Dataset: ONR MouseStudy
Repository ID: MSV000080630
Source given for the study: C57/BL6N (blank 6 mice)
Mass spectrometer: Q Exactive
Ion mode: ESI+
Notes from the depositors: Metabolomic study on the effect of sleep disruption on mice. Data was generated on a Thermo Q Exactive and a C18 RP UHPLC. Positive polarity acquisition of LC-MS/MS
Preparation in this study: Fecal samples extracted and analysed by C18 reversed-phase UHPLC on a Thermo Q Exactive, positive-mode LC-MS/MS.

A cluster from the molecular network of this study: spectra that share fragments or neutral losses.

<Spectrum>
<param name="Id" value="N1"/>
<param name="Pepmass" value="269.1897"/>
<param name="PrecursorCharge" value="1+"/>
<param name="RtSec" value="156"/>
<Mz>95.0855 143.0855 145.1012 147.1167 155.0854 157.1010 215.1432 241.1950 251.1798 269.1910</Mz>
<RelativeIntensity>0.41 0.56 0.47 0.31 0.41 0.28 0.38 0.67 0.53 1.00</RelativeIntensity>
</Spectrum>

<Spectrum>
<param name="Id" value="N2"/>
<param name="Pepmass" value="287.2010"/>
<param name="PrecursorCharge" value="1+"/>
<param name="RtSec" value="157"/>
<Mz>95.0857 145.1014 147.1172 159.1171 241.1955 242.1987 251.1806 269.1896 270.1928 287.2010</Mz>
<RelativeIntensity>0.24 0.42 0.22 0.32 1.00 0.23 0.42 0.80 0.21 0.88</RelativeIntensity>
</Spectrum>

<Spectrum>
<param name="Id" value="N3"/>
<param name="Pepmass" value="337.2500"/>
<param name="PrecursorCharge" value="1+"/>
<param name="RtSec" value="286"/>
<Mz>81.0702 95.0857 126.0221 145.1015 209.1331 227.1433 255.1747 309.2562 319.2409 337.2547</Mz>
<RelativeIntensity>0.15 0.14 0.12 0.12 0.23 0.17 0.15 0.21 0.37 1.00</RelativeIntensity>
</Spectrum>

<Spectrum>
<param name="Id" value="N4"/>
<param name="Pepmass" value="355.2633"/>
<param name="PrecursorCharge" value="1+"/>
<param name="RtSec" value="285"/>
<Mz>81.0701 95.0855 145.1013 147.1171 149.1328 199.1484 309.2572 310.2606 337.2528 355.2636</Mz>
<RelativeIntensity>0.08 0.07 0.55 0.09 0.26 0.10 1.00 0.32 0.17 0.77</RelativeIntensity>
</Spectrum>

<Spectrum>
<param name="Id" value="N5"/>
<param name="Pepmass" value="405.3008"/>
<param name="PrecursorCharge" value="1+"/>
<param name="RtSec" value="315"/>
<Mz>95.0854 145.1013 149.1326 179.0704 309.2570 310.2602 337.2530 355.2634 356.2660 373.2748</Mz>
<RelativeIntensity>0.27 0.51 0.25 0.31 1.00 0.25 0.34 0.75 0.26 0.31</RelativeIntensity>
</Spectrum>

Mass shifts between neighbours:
N5 vs N4: delta m/z 50.0374, +CH6O2
N4 vs N2: delta m/z 68.0623, +C5H8
N2 vs N1: delta m/z 18.0113, +H2O
N3 vs N1: delta m/z 68.0603, +C5H8

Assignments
N5: Level 3: C25H40O4 | [M+H]+ | methyl (3alpha)-3-hydroxy-12-oxocholan-24-oate or isomer | COC(=O)CCC(C)C1CCC2C3CCC4CC(O)CCC4(C)C3CC(=O)C12C
N4: Composition C24H35O2+; not identified further.
N2: Composition C19H27O2+; not identified further.
N1: Composition C19H25O+; not identified further.
N3: Composition C24H33O+; not identified further.
